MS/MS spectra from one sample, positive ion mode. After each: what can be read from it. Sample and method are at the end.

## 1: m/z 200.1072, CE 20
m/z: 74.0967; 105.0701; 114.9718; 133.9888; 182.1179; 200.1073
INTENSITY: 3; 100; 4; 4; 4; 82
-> Composition C13H14NO+; not identified further. (p = 0.99).
Fragment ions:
  200.1073: precursor
  105.0701: C8H9+ (C5H5NO lost)

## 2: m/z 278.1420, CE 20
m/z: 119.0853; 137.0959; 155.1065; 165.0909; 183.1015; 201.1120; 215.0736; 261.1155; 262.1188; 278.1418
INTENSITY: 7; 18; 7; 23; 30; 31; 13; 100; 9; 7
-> C12H24NO4S+; most likely C12H20O4S as [M+NH4]+. No structure assigned. (p = 0.94).
Fragment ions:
  278.1418: precursor
  261.1155: C12H21O4S+ (NH3 lost)
  215.0736: C10H15O3S+ (C2H9NO lost)
  201.1120: C10H17O4+ (C2H7NS lost)
  183.1015: C10H15O3+ (C2H9NOS lost)
  165.0909: C10H13O2+
  155.1065: C9H15O2+
  137.0959: C9H13O+
  119.0853: C9H11+

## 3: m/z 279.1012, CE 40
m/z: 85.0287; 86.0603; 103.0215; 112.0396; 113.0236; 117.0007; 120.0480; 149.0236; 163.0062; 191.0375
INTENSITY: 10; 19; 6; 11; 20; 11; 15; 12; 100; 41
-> C10H19N2O5S+; most likely C10H18N2O5S as [M+H]+. No structure assigned. (p = 0.95).
Fragment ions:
  191.0375: C7H11O4S+ (C3H8N2O lost)
  163.0062: C5H7O4S+
  149.0236: C8H5O3+
  120.0480: C4H10NOS+
  117.0007: C4H5O2S+
  113.0236: C5H5O3+
  112.0396: C5H6NO2+
  103.0215: C4H7OS+
  86.0603: C4H8NO+
  85.0287: C4H5O2+

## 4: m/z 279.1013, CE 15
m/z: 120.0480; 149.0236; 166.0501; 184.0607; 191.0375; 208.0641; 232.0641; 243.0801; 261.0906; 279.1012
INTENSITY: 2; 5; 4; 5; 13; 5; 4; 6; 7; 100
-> Composition C10H19N2O5S+; not identified further. (p = 0.99).
Fragment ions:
  279.1012: precursor
  261.0906: C10H17N2O4S+ (H2O lost)
  243.0801: C10H15N2O3S+ (2 H2O lost)
  232.0641: C9H14NO4S+ (CH5NO lost)
  208.0641: C7H14NO4S+ (C3H5NO lost)
  191.0375: C7H11O4S+ (C3H8N2O lost)
  184.0607: C8H10NO4+ (C2H9NOS lost)
  166.0501: C8H8NO3+
  149.0236: C8H5O3+
  120.0480: C4H10NOS+

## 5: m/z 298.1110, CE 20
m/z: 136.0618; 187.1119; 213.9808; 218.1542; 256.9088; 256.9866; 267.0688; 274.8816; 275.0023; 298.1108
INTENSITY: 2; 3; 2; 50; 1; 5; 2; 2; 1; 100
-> C14H20NO4S+; most likely C14H19NO4S as [M+H]+. No structure assigned. Likely class: Organic sulfuric acids and derivatives. (p = 0.90).
Fragment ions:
  298.1108: precursor
  218.1542: C14H20NO+ (SO3 lost)
  187.1119: C13H15O+

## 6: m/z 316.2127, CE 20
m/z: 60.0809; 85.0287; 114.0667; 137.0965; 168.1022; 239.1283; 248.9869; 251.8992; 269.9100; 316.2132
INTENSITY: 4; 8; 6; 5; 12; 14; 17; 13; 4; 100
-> Level 3: CAR 9:1;O | C16H29NO5 | [M+H]+. Only the carbons, unsaturation and extra oxygens of the chain are known.
Fragment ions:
  316.2132: precursor
  239.1283: C13H19O4+ (C3H11NO lost)
  168.1022: C9H14NO2+
  137.0965: C9H13O+
  85.0287: C4H5O2+
  60.0809: C3H10N+

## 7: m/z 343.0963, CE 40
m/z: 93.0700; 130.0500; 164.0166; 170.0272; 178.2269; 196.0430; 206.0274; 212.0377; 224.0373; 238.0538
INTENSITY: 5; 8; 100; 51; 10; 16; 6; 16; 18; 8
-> C14H19N2O6S+; most likely C14H18N2O6S as [M+H]+. No structure assigned. Likely class: Carboxylic acids and derivatives. (p = 0.95).
Fragment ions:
  238.0538: C11H12NO3S+
  224.0373: C10H10NO3S+
  212.0377: C9H10NO3S+
  206.0274: C10H8NO2S+
  196.0430: C9H10NO2S+
  170.0272: C7H8NO2S+
  164.0166: C8H6NOS+
  130.0500: C5H8NO3+
  93.0700: C7H9+

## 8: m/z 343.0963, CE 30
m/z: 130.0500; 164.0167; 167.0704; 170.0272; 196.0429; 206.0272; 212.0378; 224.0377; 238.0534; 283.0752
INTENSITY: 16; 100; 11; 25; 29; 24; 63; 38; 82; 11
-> C14H19N2O6S+; most likely C14H18N2O6S as [M+H]+. No structure assigned. Likely class: Carboxylic acids and derivatives. (p = 1.00).
Fragment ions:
  283.0752: C12H15N2O4S+ (C2H4O2 lost)
  238.0534: C11H12NO3S+
  224.0377: C10H10NO3S+
  212.0378: C9H10NO3S+
  206.0272: C10H8NO2S+
  196.0429: C9H10NO2S+
  170.0272: C7H8NO2S+
  167.0704: C9H11O3+
  164.0167: C8H6NOS+
  130.0500: C5H8NO3+

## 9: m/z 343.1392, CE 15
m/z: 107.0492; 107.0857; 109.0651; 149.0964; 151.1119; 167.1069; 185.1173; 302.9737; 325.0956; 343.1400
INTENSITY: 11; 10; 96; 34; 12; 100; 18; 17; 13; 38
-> Composition C16H23O8+; not identified further. (p = 1.00).
Fragment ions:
  343.1400: precursor
  185.1173: C10H17O3+
  167.1069: C10H15O2+
  151.1119: C10H15O+
  149.0964: C10H13O+
  109.0651: C7H9O+
  107.0857: C8H11+
  107.0492: C7H7O+

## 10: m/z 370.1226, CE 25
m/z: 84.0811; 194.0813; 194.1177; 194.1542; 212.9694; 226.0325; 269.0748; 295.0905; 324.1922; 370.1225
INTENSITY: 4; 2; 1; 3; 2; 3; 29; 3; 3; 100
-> Formula only (level 4): C19H19N3O3S, [M+H]+.
Fragment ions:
  370.1225: precursor
  295.0905: C17H15N2OS+ (C2H5NO2 lost)
  269.0748: C15H13N2OS+
  226.0325: C13H8NOS+
  194.1177: C11H16NO2+
  194.0813: C10H12NO3+
  84.0811: C5H10N+

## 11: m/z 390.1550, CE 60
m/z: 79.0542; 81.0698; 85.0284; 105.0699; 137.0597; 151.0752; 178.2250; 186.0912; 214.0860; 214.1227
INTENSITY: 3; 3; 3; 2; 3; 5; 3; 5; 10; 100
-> Composition C20H24NO7+; not identified further. Likely class: Organooxygen compounds. (p = 0.94).
Fragment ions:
  214.1227: C14H16NO+
  214.0860: C13H12NO2+
  186.0912: C12H12NO+
  151.0752: C9H11O2+

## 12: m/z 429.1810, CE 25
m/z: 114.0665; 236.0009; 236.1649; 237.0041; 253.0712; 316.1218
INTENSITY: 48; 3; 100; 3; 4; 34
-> Composition C18H29N4O6S+; not identified further. Another ion of the same compound would help confirm this. (p = 0.91).
Fragment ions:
  316.1218: C14H22NO5S+
  253.0712: C12H13O6+
  236.1649: C14H22NO2+
  114.0665: C4H8N3O+

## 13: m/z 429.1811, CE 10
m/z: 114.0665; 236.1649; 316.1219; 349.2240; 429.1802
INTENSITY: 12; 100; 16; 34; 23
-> Composition C18H29N4O6S+; not identified further. Another ion of the same compound would help confirm this. (p = 0.91).
Fragment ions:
  429.1802: precursor
  349.2240: C18H29N4O3+ (SO3 lost)
  316.1219: C14H22NO5S+
  236.1649: C14H22NO2+
  114.0665: C4H8N3O+

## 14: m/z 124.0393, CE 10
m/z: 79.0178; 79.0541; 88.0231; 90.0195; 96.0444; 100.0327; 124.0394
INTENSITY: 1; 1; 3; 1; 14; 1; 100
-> C6H6NO2+; most likely C6H5NO2 as [M+H]+. No structure assigned. (p = 0.99).
Fragment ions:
  124.0394: precursor
  96.0444: C5H6NO+ (CO lost)
  79.0178: C5H3O+ (CH3NO lost)
Structure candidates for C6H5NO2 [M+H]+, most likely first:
  Picolinic acid, O=C(O)c1ccccn1 45%
  something else 55%

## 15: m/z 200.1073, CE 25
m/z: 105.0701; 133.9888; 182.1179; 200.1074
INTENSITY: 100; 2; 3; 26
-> Composition C13H14NO+; not identified further. (p = 0.99).
Fragment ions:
  200.1074: precursor
  105.0701: C8H9+ (C5H5NO lost)

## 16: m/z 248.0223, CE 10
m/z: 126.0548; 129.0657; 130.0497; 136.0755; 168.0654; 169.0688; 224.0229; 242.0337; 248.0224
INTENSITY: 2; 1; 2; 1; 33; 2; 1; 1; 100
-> C8H10NO6S+; most likely C8H9NO6S as [M+H]+. No structure assigned. Likely class: Organic sulfuric acids and derivatives. (p = 0.96).
Fragment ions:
  248.0224: precursor
  168.0654: C8H10NO3+ (SO3 lost)
  130.0497: C5H8NO3+
  126.0548: C6H8NO2+
Structure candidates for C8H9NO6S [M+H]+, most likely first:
  (5-acetamido-2-hydroxyphenyl) hydrogen sulfate, CC(=O)Nc1ccc(O)c(OS(=O)(=O)O)c1 30%
  CC(=O)Nc1ccc(OS(=O)(=O)O)c(O)c1 (in silico) 8%
  4-(acetylamino)-3-hydroxyphenyl hydrogen sulfate, CC(=O)Nc1ccc(OS(=O)(=O)O)cc1O 5%
  something else 57%

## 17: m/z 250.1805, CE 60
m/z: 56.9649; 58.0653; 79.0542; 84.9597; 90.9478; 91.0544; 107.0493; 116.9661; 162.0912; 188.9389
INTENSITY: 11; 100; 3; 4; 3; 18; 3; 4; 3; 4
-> Composition C15H24NO2+; not identified further. (p = 0.99).
Fragment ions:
  91.0544: C7H7+
  58.0653: C3H8N+
Structure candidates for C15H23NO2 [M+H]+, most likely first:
  N,O-Desmethyltramadol, CN(C)CC1CCCCC1(O)c1cccc(O)c1 40%
  COc1cccc(C2(O)CCCC2CN(C)C)c1 3%
  something else 57%

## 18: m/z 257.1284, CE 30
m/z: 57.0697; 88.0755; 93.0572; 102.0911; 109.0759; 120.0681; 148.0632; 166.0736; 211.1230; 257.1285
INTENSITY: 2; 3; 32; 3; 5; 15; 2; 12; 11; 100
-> Composition C15H17N2O2+; not identified further. Likely class: Carboxylic acids and derivatives. (p = 0.99).
Fragment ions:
  257.1285: precursor
  211.1230: C14H15N2+ (CH2O2 lost)
  166.0736: C8H10N2O2+•
  120.0681: C7H8N2+•
  109.0759: C6H9N2+
  102.0911: C5H12NO+
  93.0572: C6H7N+•
  88.0755: C4H10NO+
  57.0697: C4H9+

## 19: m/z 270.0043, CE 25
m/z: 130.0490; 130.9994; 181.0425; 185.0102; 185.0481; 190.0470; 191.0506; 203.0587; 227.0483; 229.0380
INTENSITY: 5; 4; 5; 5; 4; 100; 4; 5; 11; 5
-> C8H9NNaO6S+; most likely C8H9NO6S as [M+Na]+. No structure assigned. Likely class: Organic sulfuric acids and derivatives. Another ion of the same compound would help confirm this. (p = 0.93).
Fragment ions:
  190.0470: C8H9NNaO3+ (SO3 lost)

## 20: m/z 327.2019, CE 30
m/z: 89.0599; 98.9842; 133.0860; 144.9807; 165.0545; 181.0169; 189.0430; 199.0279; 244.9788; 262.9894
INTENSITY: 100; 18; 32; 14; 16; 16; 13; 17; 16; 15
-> Best structure, with high confidence: heptaethylene glycol, OCCOCCOCCOCCOCCOCCOCCO (C14H30O8, [M+H]+). Likely class: Organooxygen compounds. (p = 1.00).
Fragment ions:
  165.0545: C9H9O3+
  133.0860: C6H13O3+ (*CCOCCOCCO)
  89.0599: C4H9O2+ (*CCOCCO)
Structure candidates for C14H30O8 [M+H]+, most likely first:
  heptaethylene glycol, OCCOCCOCCOCCOCCOCCOCCO 100%
  something else 0%

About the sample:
Species named by the depositors: Homo sapiens
Dataset: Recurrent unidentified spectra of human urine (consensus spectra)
